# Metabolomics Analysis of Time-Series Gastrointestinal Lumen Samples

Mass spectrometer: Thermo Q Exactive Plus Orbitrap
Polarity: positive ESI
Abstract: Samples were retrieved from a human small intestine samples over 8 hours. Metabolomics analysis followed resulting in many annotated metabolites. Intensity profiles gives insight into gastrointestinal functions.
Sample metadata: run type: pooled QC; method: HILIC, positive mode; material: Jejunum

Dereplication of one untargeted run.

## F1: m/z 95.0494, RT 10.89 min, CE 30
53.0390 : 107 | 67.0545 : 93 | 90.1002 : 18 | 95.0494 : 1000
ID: The ion is C6H7O+. (p = 0.98).
Ranked candidates: 2-ethynylbut-3-enal, C#CC(C=C)C=O as [M+H]+, p=0.06 | 5-Methylfurfuryl alcohol, Cc1ccc(CO)o1 as [M+H-H2O]+, p=0.05 | 2-propa-1,2-dienylcyclopropan-1-one, C=C=CC1CC1=O as [M+H]+, p=0.04 | 1-ethynylcyclopropane-1-carbaldehyde, C#CC1(C=O)CC1 as [M+H]+, p=0.03 | none of these, p=0.82
Peaks: 53.0390 = C4H5+ | 67.0545 = C5H7+ | 95.0494 = C6H7O+ (precursor)

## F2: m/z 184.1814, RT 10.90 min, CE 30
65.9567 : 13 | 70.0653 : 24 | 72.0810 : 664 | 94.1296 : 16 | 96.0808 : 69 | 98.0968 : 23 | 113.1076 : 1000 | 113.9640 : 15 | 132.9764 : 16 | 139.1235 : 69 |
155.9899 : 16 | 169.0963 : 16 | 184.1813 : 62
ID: The ion is C10H22N3+. (p = 1.00).
Peaks: 72.0810 = C4H10N+ | 96.0808 = C6H10N+ | 113.1076 = C6H13N2+ | 139.1235 = C8H15N2+ | 184.1813 = C10H22N3+ (precursor)

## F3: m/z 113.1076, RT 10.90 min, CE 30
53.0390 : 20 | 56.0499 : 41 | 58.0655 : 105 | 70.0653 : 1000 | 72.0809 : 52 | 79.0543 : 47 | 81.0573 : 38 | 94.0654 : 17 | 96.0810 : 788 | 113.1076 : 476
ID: The ion is C6H13N2+. (p = 1.00).
Peaks: 56.0499 = C3H6N+ | 58.0655 = C3H8N+ | 70.0653 = C4H8N+ | 72.0809 = C4H10N+ | 96.0810 = C6H10N+ | 113.1076 = C6H13N2+ (precursor)

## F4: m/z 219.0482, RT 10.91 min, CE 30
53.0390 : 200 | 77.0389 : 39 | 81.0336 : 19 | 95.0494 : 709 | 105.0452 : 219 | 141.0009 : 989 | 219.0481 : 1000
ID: The ion is C12H11O2S+. Class: Benzene and substituted derivatives. (p = 1.00).
Peaks: 53.0390 = C4H5+ | 95.0494 = C6H7O+ | 141.0009 = C6H5O2S+ | 219.0481 = C12H11O2S+ (precursor)

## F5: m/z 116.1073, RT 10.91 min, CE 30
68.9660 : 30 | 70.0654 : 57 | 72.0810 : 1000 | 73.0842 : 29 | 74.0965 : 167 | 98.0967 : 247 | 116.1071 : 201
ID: The ion is C6H14NO+. (p = 1.00).
Peaks: 70.0654 = C4H8N+ | 72.0810 = C4H10N+ | 74.0965 = C4H12N+ | 98.0967 = C6H12N+ | 116.1071 = C6H14NO+ (precursor)

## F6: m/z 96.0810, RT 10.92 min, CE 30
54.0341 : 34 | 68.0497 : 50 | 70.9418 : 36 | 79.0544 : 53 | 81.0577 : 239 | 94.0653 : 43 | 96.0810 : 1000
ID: The ion is C6H10N+. (p = 1.00).
Peaks: 54.0341 = C3H4N+ | 68.0497 = C4H6N+ | 79.0544 = C6H7+ | 96.0810 = C6H10N+ (precursor)

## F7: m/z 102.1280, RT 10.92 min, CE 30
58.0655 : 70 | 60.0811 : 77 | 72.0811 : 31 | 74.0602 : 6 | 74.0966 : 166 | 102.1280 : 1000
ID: The ion is C6H16N+. Class: Organonitrogen compounds. (p = 1.00).
Peaks: 58.0655 = C3H8N+ | 60.0811 = C3H10N+ | 72.0811 = C4H10N+ | 74.0966 = C4H12N+ | 102.1280 = C6H16N+ (precursor)

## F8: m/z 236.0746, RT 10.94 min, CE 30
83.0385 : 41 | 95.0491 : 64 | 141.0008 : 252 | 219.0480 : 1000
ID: C12H10O2S, seen as [M+NH4]+; assigned to Diphenylsulfone, O=S(=O)(c1ccccc1)c1ccccc1. Class: Benzene and substituted derivatives. (p = 0.95).
Ranked candidates for C12H10O2S [M+NH4]+: Diphenylsulfone, O=S(=O)(c1ccccc1)c1ccccc1, p=0.95 | none of these, p=0.05
Peaks: 95.0491 = C6H7O+ | 141.0008 = C6H5O2S+ from *S(=O)(=O)c1ccccc1 | 219.0480 = C12H11O2S+

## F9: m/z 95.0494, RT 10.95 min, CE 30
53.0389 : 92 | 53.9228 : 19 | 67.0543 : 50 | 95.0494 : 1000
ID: The ion is C6H7O+. (p = 0.98).
Peaks: 53.0389 = C4H5+ | 67.0543 = C5H7+ | 95.0494 = C6H7O+ (precursor)

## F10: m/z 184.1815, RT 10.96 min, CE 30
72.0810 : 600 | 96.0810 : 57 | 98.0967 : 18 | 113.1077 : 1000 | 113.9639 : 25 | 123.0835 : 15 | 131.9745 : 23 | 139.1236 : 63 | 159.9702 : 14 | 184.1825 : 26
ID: The ion is C10H22N3+. (p = 1.00).
Peaks: 72.0810 = C4H10N+ | 96.0810 = C6H10N+ | 113.1077 = C6H13N2+ | 139.1236 = C8H15N2+ | 184.1825 = C10H22N3+ (precursor)

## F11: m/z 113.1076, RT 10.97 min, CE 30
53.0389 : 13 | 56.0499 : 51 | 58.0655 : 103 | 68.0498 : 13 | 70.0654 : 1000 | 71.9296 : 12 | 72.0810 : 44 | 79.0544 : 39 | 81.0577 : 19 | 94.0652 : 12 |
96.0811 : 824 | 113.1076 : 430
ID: The ion is C6H13N2+. (p = 1.00).
Peaks: 56.0499 = C3H6N+ | 58.0655 = C3H8N+ | 70.0654 = C4H8N+ | 72.0810 = C4H10N+ | 96.0811 = C6H10N+ | 113.1076 = C6H13N2+ (precursor)

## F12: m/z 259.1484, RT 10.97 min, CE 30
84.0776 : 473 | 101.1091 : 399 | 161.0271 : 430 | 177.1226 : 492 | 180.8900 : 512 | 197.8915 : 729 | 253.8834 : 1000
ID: Not annotated.
